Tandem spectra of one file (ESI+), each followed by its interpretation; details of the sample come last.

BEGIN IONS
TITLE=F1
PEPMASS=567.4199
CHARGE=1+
81.0699 44
93.0699 48
95.0855 53
105.0700 45 C8H9+
107.0857 48 C8H11+
109.1014 49 C8H13+
119.0856 100 C9H11+
121.1013 59 C9H13+
133.1014 74 C10H13+
145.1013 95 C11H13+
147.1172 47 C11H15+
157.1013 49 C12H13+
159.1171 50 C12H15+
173.1329 54 C13H17+
175.1485 48 C13H19+
209.1329 49 C16H17+
338.2616 45
476.3656 92
END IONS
C40H54O2, [M+H]+: Diatoxanthin or an isomer (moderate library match). CC(C#CC1=C(C)CC(O)CC1(C)C)=CC=CC(C)=CC=CC=C(C)C=CC=C(C)C=CC1=C(C)CC(O)CC1(C)C. Retention time: 331 s. CE 30.

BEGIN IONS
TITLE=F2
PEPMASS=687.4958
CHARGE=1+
81.0699 14 C6H9+
83.0857 6 C6H11+
85.1013 5 C6H13+
95.0856 16 C7H11+
97.1014 4 C7H13+
109.1011 7 C8H13+
113.0001 4 CH6O4P+
121.1017 3
123.1170 5 C9H15+
135.1168 3
169.0257 8 C4H10O5P+
239.2374 3
263.2372 4 C18H31O+
313.2749 6
337.2747 6 C21H37O3+
574.4908 7
575.5032 100 C37H67O4+
576.5070 20
END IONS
C38H72O8P+; most likely C38H71O8P as [M+H]+. No structure assigned. Estimated probability 0.98. Retention time: 332 s. CE 30.
Possible structures for C38H71O8P [M+H]+ (probability): 30% CCCCCC=CCC=CCCCCCCCC(=O)OC(COC(=O)CCCCCCCCCCCCCCC)COP(=O)(O)OC; 5% CCCCCC=CCC=CCCCCCCCC(=O)OCC(COP(=O)(O)OC)OC(=O)CCCCCCCCCCCCCCC (in silico); 65% not listed

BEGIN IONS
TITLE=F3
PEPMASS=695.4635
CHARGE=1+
81.0699 18 C6H9+
93.0699 8 C7H9+
95.0855 15 C7H11+
107.0857 6 C8H11+
109.1012 10 C8H13+
121.1012 8 C9H13+
133.1013 5 C10H13+
135.1171 7 C10H15+
149.1329 7 C11H17+
261.2209 12 C18H29O+
317.2474 6 C21H33O2+
335.2586 6 C21H35O3+
337.2740 8 C21H37O3+
523.4502 5
541.4620 6 C36H61O3+
597.4878 100 C39H65O4+ (H3PO4 lost)
598.4904 24
695.4631 14 C39H68O8P+ precursor
END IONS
C39H68O8P+; most likely C39H67O8P as [M+H]+. No structure assigned. Estimated probability 0.95. Retention time: 333 s. CE 30.

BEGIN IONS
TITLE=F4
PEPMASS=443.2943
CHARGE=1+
69.0699 25 C5H9+
81.0699 100 C6H9+
95.0855 40 C7H11+
107.0855 14 C8H11+
109.1011 19 C8H13+
119.0859 12 C9H11+
121.1010 22 C9H13+
123.1170 15 C9H15+
133.1015 11 C10H13+
135.1169 9 C10H15+
137.1320 15 C10H17+
147.1170 9 C11H15+
159.1172 10 C12H15+
177.1639 15 C13H21+
187.0754 19 C12H11O2+
225.0912 54 C15H13O2+
239.1074 13 C16H15O2+
251.1071 19 C17H15O2+
END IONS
The ion is C31H39O2+. Estimated probability 0.95. Retention time: 336 s. CE 30.

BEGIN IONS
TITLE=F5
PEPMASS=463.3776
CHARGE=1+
67.0542 28 C5H7+
69.0699 31 C5H9+
81.0700 53 C6H9+
93.0697 21 C7H9+
95.0855 33 C7H11+
97.1011 17 C7H13+
107.0856 18 C8H11+
109.1014 24 C8H13+
121.1012 42 C9H13+
123.1167 23 C9H15+
135.1166 29 C10H15+
139.1117 48 C9H15O+
149.1324 23 C11H17+
173.1330 16 C13H17+
243.2109 27 C18H27+
261.2215 100 C18H29O+
417.3358 71 C27H45O3+ (C2H6O lost)
463.3752 32 C29H51O4+ precursor
END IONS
The ion is C29H51O4+. Estimated probability 0.93. Retention time: 336 s. CE 30.

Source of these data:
Species: Medicago sativa (alfalfa silage)
Instrument: Thermo Orbitrap Exploris 120
Treatment: no inoculation (water spray control)
Material: alfalfa silage
Method: positive mode
Sample: chromatography: Reversed phase; Phenomenex Kinetex HILIC (50 x 2.1 mm, 2.6 μm); factor: No inoculation; sample source: CK Silage
Data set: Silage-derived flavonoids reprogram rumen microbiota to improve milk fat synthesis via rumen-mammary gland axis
